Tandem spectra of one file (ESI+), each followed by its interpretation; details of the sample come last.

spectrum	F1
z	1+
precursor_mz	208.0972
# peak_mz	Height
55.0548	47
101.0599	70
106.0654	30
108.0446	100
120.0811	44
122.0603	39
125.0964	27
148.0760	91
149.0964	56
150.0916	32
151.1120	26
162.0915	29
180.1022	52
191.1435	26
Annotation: Ion formula C11H14NO3+; adduct and structure open. Observed at 2.6 min.

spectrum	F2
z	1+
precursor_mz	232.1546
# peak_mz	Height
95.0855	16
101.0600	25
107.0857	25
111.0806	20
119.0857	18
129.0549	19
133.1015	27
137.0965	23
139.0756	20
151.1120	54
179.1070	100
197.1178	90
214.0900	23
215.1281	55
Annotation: Ion formula C11H22NO4+; adduct and structure open. Observed at 2.5 min.

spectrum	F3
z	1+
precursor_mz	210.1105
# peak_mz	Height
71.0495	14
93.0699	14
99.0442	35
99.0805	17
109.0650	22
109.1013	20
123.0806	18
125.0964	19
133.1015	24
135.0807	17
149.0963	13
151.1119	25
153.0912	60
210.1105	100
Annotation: Ion formula C9H17NNaO3+; adduct and structure open. Another ion of the same compound would help confirm this. Observed at 2.5 min.

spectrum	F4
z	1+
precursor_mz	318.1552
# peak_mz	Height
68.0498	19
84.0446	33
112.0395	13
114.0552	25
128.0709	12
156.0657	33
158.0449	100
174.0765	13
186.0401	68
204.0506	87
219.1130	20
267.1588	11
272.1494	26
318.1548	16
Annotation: C14H24NO7+; most likely C14H23NO7 as [M+H]+. No structure assigned. Class: Carboxylic acids and derivatives. Observed at 2.4 min.

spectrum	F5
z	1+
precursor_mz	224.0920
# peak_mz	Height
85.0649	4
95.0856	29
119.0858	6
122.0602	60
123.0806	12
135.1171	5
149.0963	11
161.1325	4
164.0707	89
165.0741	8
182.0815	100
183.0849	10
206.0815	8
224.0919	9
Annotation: Ion formula C11H14NO4+; adduct and structure open. Observed at 2.4 min.

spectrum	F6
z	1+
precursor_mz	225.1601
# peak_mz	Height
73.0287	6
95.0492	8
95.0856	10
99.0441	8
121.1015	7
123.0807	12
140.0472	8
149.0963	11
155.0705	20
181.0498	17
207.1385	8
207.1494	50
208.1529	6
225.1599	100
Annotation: C12H21N2O2+; most likely C12H20N2O2 as [M+H]+. No structure assigned. Observed at 2.4 min.

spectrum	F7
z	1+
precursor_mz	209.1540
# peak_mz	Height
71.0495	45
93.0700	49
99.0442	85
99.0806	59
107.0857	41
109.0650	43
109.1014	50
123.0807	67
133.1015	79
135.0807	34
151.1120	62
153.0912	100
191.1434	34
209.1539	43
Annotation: Ion formula C13H21O2+; adduct and structure open. Observed at 2.5 min.

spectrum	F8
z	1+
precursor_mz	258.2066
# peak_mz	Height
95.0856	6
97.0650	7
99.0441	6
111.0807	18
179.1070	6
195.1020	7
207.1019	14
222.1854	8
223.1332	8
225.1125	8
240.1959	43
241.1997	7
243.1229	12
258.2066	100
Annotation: C14H28NO3+; most likely C14H27NO3 as [M+H]+. No structure assigned. Observed at 2.6 min.
Structure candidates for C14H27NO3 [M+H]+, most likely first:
CC1NC(CCCCCCCC(=O)O)CCC1O (0.12)
none of these (0.88)

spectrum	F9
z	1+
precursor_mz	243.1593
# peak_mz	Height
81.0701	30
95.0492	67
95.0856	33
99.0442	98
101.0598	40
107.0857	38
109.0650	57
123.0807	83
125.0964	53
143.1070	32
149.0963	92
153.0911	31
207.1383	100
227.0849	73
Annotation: The ion is best explained as C13H23O4+. Observed at 2.4 min.

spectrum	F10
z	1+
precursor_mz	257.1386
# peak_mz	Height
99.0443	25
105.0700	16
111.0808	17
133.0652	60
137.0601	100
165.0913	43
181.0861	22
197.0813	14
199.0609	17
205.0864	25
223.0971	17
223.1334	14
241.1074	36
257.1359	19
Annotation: Ion formula C13H21O5+; adduct and structure open. Observed at 2.4 min.

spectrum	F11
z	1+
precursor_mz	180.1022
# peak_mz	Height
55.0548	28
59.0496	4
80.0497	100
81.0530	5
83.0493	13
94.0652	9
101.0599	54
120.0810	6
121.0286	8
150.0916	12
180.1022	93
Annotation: Ion formula C10H14NO2+; adduct and structure open. Observed at 2.4 min.

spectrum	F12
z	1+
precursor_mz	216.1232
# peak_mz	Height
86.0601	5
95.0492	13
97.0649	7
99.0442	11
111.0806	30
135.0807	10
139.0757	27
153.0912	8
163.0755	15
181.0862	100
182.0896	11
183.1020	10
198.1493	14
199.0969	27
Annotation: C10H18NO4+; most likely C10H14O4 as [M+NH4]+. No structure assigned. Observed at 2.3 min.
Structure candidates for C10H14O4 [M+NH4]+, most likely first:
1-(2-methyl-5-oxooxolan-2-yl)pentane-1,4-dione, CC(=O)CCC(=O)C1(C)CCC(=O)O1 (0.15)
5-methyl-5-[(5-oxooxolan-2-yl)methyl]oxolan-2-one, CC1(CC2CCC(=O)O2)CCC(=O)O1 (0.03)
none of these (0.82)

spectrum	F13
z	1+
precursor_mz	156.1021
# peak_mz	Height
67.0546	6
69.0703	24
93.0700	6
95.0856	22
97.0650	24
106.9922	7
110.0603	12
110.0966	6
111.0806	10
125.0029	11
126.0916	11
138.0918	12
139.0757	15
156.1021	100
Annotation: Ion formula C8H14NO2+; adduct and structure open. Observed at 2.6 min.

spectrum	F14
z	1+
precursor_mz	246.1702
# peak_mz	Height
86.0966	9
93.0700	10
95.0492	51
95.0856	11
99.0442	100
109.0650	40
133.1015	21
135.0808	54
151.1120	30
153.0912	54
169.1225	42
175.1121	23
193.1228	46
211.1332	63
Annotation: Ion formula C12H24NO4+; adduct and structure open. Observed at 2.2 min.

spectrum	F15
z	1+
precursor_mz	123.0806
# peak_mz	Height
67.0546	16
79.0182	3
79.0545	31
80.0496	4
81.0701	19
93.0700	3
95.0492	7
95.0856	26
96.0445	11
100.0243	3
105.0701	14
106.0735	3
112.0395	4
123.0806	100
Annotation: Ion formula C8H11O+; adduct and structure open. Observed at 2.5 min.

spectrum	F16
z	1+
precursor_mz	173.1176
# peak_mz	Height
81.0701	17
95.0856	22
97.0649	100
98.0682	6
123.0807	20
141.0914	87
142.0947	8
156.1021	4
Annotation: C9H17O3+; most likely C9H16O3 as [M+H]+. No structure assigned. Observed at 2.2 min.
Structure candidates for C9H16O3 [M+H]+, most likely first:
methyl 3-(oxan-3-yl)propanoate, COC(=O)CCC1CCCOC1 (0.11)
none of these (0.89)

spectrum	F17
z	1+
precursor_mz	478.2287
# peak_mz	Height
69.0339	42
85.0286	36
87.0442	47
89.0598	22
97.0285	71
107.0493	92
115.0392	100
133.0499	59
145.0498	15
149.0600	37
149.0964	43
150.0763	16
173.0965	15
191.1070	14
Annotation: Level 2: C21H32O11 | [M+NH4]+ | CC(CCc1ccc(O)cc1)OC1OC(COC2OCC(O)(CO)C2O)C(O)C(O)C1O No standard was run, so an isomer is possible. Observed at 2.6 min.

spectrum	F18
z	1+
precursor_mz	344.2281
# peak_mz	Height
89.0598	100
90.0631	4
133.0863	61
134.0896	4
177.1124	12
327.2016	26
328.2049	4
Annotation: C14H30O8, seen as [M+NH4]+; assigned to heptaethylene glycol, OCCOCCOCCOCCOCCOCCOCCO. Class: Organooxygen compounds. Observed at 2.2 min.
Structure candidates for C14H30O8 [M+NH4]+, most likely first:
heptaethylene glycol, OCCOCCOCCOCCOCCOCCOCCO (0.96)
none of these (0.04)

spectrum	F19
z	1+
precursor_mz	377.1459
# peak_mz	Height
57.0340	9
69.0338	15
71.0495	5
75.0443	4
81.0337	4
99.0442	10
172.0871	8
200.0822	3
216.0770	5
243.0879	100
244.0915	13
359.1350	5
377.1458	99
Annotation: C17H20N4O6, seen as [M+H]+. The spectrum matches Riboflavin, Cc1cc2nc3c(=O)[nH]c(=O)nc-3n(CC(O)C(O)C(O)CO)c2cc1C (MSI level 2). Class: Organoheterocyclic compounds > Pteridines and derivatives. Observed at 2.4 min.

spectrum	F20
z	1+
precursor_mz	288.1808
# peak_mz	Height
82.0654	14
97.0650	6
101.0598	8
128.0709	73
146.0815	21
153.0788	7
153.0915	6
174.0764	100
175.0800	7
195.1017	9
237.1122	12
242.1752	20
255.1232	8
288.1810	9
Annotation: C14H26NO5+; most likely C14H25NO5 as [M+H]+. No structure assigned. Class: Carboxylic acids and derivatives. Observed at 2.6 min.

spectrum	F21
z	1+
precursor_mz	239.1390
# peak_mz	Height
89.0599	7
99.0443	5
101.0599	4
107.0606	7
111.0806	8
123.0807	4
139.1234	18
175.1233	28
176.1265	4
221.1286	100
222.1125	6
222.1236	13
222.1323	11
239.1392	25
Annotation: C12H19N2O3+; most likely C12H18N2O3 as [M+H]+. No structure assigned. Observed at 2.2 min.

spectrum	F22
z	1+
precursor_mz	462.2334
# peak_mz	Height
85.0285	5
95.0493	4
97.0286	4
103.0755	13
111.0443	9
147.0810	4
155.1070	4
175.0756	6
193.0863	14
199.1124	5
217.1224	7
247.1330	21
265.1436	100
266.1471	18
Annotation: C21H36NO10+; most likely C21H32O10 as [M+NH4]+. No structure assigned. Observed at 2.5 min.
Structure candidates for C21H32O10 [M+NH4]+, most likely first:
dihydrophaseic acid 4-O-glucoside, CC(C=CC1(O)C2(C)COC1(C)CC(OC1OC(CO)C(O)C(O)C1O)C2)=CC(=O)O (0.26)
CC1C2(OC3OC(CO)C(O)C(O)C3O)CC34CC(=O)OC3(CC(O)C4C)C1(C)CO2 (0.05)
none of these (0.69)

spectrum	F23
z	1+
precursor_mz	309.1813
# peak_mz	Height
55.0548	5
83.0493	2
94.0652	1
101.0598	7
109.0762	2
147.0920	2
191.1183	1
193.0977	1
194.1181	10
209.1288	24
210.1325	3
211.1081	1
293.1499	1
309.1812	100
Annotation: Ion formula probably C16H25N2O4+. Observed at 2.4 min.

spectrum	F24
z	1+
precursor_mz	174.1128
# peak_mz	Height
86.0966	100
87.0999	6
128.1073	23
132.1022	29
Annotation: Level 2: N-acetyl-l-leucine | C8H15NO3 | [M+H]+ | CC(=O)NC(CC(C)C)C(=O)O Stereochemistry is not determined. Observed at 2.4 min.

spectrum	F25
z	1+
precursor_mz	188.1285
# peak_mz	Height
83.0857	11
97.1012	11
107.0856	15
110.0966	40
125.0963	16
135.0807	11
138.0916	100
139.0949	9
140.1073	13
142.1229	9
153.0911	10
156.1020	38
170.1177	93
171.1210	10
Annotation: C9H18NO3+; most likely C9H17NO3 as [M+H]+. No structure assigned. Observed at 2.5 min.

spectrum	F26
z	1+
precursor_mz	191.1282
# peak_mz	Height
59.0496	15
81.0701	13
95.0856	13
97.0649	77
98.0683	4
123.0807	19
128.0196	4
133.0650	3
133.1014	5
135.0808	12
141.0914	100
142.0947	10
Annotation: C9H19O4+; most likely C9H18O4 as [M+H]+. No structure assigned. Observed at 2.3 min.
Structure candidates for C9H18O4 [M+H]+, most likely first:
2-(methoxymethyl)-4,6-dimethyloxane-3,5-diol, COCC1OC(C)C(O)C(C)C1O (0.04)
methyl (6S)-6,8-dihydroxyoctanoate, COC(=O)CCCCC(O)CCO (0.04)
2-(methoxymethyl)-5,6-dimethyloxane-3,4-diol, COCC1OC(C)C(C)C(O)C1O (0.04)
none of these (0.88)

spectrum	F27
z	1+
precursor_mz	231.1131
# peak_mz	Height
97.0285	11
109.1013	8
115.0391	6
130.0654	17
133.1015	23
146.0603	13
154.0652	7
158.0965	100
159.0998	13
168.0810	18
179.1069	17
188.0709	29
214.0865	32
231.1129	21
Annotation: Tentative: Tetrahydroharman-3-carboxylic acid (C13H14N2O2, [M+H]+), CC1NC(C(=O)O)Cc2c1[nH]c1ccccc21, or a close isomer. Observed at 2.4 min.

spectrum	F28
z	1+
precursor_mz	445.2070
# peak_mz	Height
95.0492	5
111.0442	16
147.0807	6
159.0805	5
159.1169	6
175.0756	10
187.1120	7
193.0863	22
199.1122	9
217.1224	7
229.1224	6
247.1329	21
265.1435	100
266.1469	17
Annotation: [M+H]+ of C21H32O10; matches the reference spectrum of CC(C=CC1(O)C2(C)COC1(C)CC(OC1OC(CO)C(O)C(O)C1O)C2)=CC(=O)O. Stereochemistry is not determined. Compound class: Prenol lipids. Observed at 2.5 min.

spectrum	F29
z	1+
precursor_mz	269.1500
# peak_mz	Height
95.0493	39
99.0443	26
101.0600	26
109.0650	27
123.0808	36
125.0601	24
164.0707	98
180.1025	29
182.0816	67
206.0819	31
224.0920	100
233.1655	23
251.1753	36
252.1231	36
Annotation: C13H21N2O4+; most likely C13H17NO4 as [M+NH4]+. No structure assigned. Observed at 2.4 min.

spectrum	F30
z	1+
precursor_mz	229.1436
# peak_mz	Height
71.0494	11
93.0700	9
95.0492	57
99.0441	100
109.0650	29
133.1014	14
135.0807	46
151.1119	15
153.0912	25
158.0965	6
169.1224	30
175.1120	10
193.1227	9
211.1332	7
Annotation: C12H21O4+; most likely C12H20O4 as [M+H]+. No structure assigned. Observed at 2.2 min.
Structure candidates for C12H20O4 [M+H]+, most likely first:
11-hydroxydodecane-2,5,8-trione, CC(=O)CCC(=O)CCC(=O)CCC(C)O (0.10)
none of these (0.90)

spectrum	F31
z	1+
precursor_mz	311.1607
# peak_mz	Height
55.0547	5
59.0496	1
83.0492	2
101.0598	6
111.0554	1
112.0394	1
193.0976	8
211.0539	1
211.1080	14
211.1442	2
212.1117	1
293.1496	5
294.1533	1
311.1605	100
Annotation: Ion formula probably C15H23N2O5+. Observed at 2.3 min.
Structure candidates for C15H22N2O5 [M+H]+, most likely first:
5-[[3-(4-carboxybutoxy)-2-pyridinyl]amino]pentanoic acid, O=C(O)CCCCNc1ncccc1OCCCCC(=O)O (0.31)
O=C(O)CCCCN(CCCCC(=O)O)c1ncccc1O (in silico) (0.03)
none of these (0.66)

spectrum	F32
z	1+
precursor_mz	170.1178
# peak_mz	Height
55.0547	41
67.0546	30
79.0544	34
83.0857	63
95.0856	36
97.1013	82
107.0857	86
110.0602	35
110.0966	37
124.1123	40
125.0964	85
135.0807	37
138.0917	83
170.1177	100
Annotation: Ion formula C9H16NO2+; adduct and structure open. Observed at 2.5 min.

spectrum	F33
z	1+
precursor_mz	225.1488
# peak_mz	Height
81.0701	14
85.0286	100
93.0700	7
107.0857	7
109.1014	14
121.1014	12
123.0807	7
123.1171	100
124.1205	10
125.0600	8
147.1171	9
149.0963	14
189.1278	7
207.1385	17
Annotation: Ion formula C13H21O3+; adduct and structure open. Observed at 2.3 min.

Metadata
Sample origin: Homo sapiens
Instrument: Q Exactive
Study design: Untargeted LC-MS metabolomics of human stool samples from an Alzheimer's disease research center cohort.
Material: stool
Project: U19 Stanford ADRC Samples
